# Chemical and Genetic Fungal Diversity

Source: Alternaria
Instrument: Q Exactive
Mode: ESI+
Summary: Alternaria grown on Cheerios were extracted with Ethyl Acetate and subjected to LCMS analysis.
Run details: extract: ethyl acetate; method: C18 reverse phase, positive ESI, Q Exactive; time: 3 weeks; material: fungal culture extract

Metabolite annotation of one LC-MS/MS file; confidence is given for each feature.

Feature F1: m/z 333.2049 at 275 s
strong (>30%): 175.1476 [C13H19+ (C7H10O4 lost)] 315.1942 [C20H27O3+ (H2O lost)] 293.0574 123.0437 [C7H7O2+] 133.1008 [C10H13+] 270.0416 288.0520 95.0489 [C6H7O+] 173.1320 [C13H17+ (C7H12O4 lost)]
medium (5-30%): 119.0852 [C9H11+] 179.1061 [C11H15O2+ (C9H14O2 lost)] 60.0445 121.1008 297.1840 [C20H25O2+ (2 H2O lost)] 279.2310 161.0956 [C11H13O+ (C9H16O3 lost)] 95.0853 [C7H11+] 141.0542 [C7H9O3+ (C13H20O lost)] 81.0697 [C6H9+] 333.2047 [C20H29O4+ precursor] 109.1009 [C8H13+] 187.1476 [C14H19+ (C6H10O4 lost)]
Result: C20H29O4+; most likely C20H28O4 as [M+H]+. No structure assigned. (p = 0.90)

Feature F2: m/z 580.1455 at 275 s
strong (>30%): 544.1233 [C29H22NO10+ (2 H2O lost)] 270.0754 [C15H12NO4+] 562.1323 [C29H24NO11+ (H2O lost)] 580.1426 [C29H26NO12+ precursor] 498.1174 [C28H20NO8+ (CH6O4 lost)] 526.1123 [C29H20NO9+ (3 H2O lost)] 311.0902 [C18H15O5+] 482.1231 [C28H20NO7+ (CH6O5 lost)] 288.0858 [C15H14NO5+] 454.1281 [C27H20NO6+ (C2H6O6 lost)]
medium (5-30%): 500.1339 [C28H22NO8+ (CH4O4 lost)] 243.0643 [C14H11O4+] 467.0987 [C27H17NO7+•] 545.1250 480.1068 [C28H18NO7+ (CH8O5 lost)] 242.0804 [C14H12NO3+] 563.1340 499.1184 245.0435 [C13H9O5+] 516.1297 247.0598 [C13H11O5+] 245.0678
Result: C29H26NO12+; most likely C29H25NO12 as [M+H]+. No structure assigned. (p = 0.99)

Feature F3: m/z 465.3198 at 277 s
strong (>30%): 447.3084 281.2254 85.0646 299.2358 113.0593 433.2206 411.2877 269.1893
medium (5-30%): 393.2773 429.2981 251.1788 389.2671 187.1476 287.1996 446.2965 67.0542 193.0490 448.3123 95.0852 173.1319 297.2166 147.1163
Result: No annotation.

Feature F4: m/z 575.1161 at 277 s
strong (>30%): 485.1216 [C28H21O8+ (C2H2O4 lost)] 467.1110 [C28H19O7+ (C2H4O5 lost)] 457.1268 [C27H21O7+ (C3H2O5 lost)] 295.0591 [C17H11O5+] 439.1168 [C27H19O6+ (C3H4O6 lost)] 469.1273 [C28H21O7+ (C2H2O5 lost)] 513.1167 [C29H21O9+ (CH2O3 lost)]
medium (5-30%): 245.0437 [C13H9O5+] 451.1174 [C28H19O6+ (C2H4O6 lost)] 503.1329 [C28H23O9+ (C2O3 lost)] 495.1064 [C29H19O8+ (CH4O4 lost)] 243.0643 [C14H11O4+] 557.1056 [C30H21O11+ (H2O lost)] 511.1007 [C29H19O9+ (CH2O2 + H2O lost)] 423.1230 [C27H19O5+ (C3H4O7 lost)] 486.1252 468.1154 315.0490 [C16H11O7+] 424.0893 458.1313 411.1256 452.0826
Result: C30H23O12+; most likely C30H22O12 as [M+H]+. No structure assigned. (p = 0.97)

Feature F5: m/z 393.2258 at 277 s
strong (>30%): 343.1891 [C21H27O4+ (CH6O2 lost)] 123.0437 [C7H7O2+] 375.2160 [C22H31O5+ (H2O lost)] 393.2280 [C22H33O6+ precursor] 352.1507 325.1787 [C21H25O3+ (CH8O3 lost)]
medium (5-30%): 95.0489 [C6H7O+] 357.2049 [C22H29O4+ (2 H2O lost)] 203.1427 [C14H19O+ (C8H14O5 lost)] 221.1526 [C14H21O2+ (C8H12O4 lost)] 287.1991 [C19H27O2+ (C3H6O4 lost)] 119.0852 [C9H11+] 297.1836 [C20H25O2+ (C2H8O4 lost)] 109.1009 [C8H13+] 339.1942 [C22H27O3+ (3 H2O lost)] 85.0282 [C4H5O2+] 147.1163 [C11H15+] 201.0904 [C13H13O2+ (C9H20O4 lost)] 145.1006 [C11H13+] 133.1008 [C10H13+] 149.0229 [C8H5O3+] 107.0852 [C8H11+]
Result: Ion formula C22H33O6+; adduct and structure open. (p = 1.00)
